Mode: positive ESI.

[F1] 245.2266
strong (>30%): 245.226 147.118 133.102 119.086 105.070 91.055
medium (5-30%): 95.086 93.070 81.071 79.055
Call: Fragment formulas: 147.118 C11H15+, 105.070 C8H9+, 91.055 C7H7+. Composition C18H29+; not identified further. Confidence 1.00. Eluted at 9.8 min.

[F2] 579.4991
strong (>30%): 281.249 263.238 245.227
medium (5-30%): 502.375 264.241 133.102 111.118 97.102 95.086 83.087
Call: Main product ions: 281.249 C18H33O2+, 263.238 C18H31O+, 245.227 C18H29+, 111.118 C8H15+, 97.102 C7H13+, 95.086 C7H11+. Ion C36H67O5+, likely [M+H]+ of C36H66O5; structure open. Likely class: Fatty Acyls. Confidence 0.91. Eluted at 9.8 min.
Possible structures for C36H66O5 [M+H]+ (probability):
- CCCCCCC(O)CC=CCCCCCCCC(=O)OC(CC=CCCCCCCCC(=O)O)CCCCCC 22%
- CCCCCC=CCC(CCCCCCCCC(=O)O)OC(CC=CCCCCC)CCCCCCCCC(=O)O 5%
- 10-[(Z)-10-hydroxyoctadec-12-enoyl]oxyoctadec-12-enoic acid, CCCCCC=CCC(O)CCCCCCCCC(=O)OC(CC=CCCCCC)CCCCCCCCC(=O)O 5%
- CCCCCCC(CC=CCCCCCCCC(=O)O)OC(CC=CCCCCCCCC(=O)O)CCCCCC 4%
- none of these 64%

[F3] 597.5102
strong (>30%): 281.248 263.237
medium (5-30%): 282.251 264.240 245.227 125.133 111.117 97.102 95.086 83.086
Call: Fragments: 281.248 C18H33O2+, 263.237 C18H31O+. Composition C36H69O6+; not identified further. Likely class: Fatty Acyls. Confidence 0.99. Eluted at 9.8 min.

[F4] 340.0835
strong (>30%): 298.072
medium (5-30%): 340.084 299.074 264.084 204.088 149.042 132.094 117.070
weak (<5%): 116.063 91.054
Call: Unknown. Eluted at 9.9 min.

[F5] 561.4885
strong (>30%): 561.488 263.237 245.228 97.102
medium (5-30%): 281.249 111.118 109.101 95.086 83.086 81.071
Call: Fragments: 281.249 C18H33O2+, 263.237 C18H31O+, 245.228 C18H29+, 97.102 C7H13+. Composition C36H65O4+; not identified further. Likely class: Fatty Acyls. Confidence 1.00. Eluted at 9.9 min.

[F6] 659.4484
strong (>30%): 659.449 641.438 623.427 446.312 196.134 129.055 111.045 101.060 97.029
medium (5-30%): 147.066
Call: Fragments: 641.438 C34H61N2O9+, 196.134 C11H18NO2+, 129.055 C6H9O3+. Formula C34H62N2O10 ([M+H]+), rings plus double bonds: 5. No structure assigned. Eluted at 9.9 min.

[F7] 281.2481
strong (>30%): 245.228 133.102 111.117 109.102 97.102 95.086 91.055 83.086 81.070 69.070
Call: Peaks explained: 109.102 C8H13+, 97.102 C7H13+, 95.086 C7H11+, 91.055 C7H7+, 83.086 C6H11+, 81.070 C6H9+. Composition C18H33O2+; not identified further. Likely class: Fatty Acyls. Confidence 1.00. Eluted at 10.0 min.

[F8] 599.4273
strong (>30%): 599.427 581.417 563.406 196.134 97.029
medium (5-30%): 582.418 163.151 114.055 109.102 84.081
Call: Fragments: 581.417 C32H57N2O7+, 563.406 C32H55N2O6+, 196.134 C11H18NO2+, 109.102 C8H13+, 97.029 C5H5O2+, 84.081 C5H10N+. Formula C32H58N2O8 ([M+H]+), rings plus double bonds: 5. No structure assigned. Eluted at 10.1 min.

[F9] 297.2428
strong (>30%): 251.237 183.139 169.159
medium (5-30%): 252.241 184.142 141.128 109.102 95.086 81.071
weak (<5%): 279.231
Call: Main product ions: 251.237 C17H31O+, 183.139 C11H19O2+, 169.159 C11H21O+. Composition C18H33O3+; not identified further. Confidence 0.99. Eluted at 10.1 min.

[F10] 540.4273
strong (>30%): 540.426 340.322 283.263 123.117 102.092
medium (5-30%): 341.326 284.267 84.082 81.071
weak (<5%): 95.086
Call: Fragments: 283.263 C18H35O2+, 102.092 C5H12NO+. Ion C31H58NO6+, likely [M+H]+ of C31H57NO6; structure open. Likely class: Fatty Acyls. Confidence 0.94. Eluted at 10.1 min.
Possible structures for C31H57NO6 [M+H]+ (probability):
- CCCCCCCCCCCCCCCC(=O)OCCN1C(C)(C)CC(OC(=O)CCC(=O)O)CC1(C)C (in silico) 23%
- none of these 77%

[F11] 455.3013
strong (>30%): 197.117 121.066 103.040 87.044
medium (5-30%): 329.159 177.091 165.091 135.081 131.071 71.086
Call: Assigned ions: 197.117 C11H17O3+, 121.066 C8H9O+, 103.040 C4H7O3+, 87.044 C4H7O2+. Ion C25H43O7+, likely [M+H]+ of C25H42O7; structure open. Confidence 0.94. Eluted at 10.2 min.
Possible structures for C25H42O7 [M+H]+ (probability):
- CCCCCCCCCc1ccc(OCCOCCOCCOCCOCC(=O)O)cc1 43%
- CCC(C)CCC(CC)c1ccc(OCCOCCOCCOCCOCC(=O)O)cc1 7%
- none of these 50%

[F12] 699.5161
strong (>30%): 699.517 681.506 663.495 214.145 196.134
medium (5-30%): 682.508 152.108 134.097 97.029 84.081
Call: Main product ions: 681.506 C38H69N2O8+, 663.495 C38H67N2O7+, 214.145 C11H20NO3+, 196.134 C11H18NO2+, 152.108 C9H14NO+, 97.029 C5H5O2+. C38H71N2O9+ fits the precursor and fragments; [M+H]+ of C38H70N2O9. Structure not assigned. Eluted at 10.2 min.

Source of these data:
Organism: Streptomyces sp. BRA-346
Acquired on: ESI-qQTOF Impact II
Sample: treatment: ampicillin; medium: A1 medium; dose: 100 ug/ml
Title: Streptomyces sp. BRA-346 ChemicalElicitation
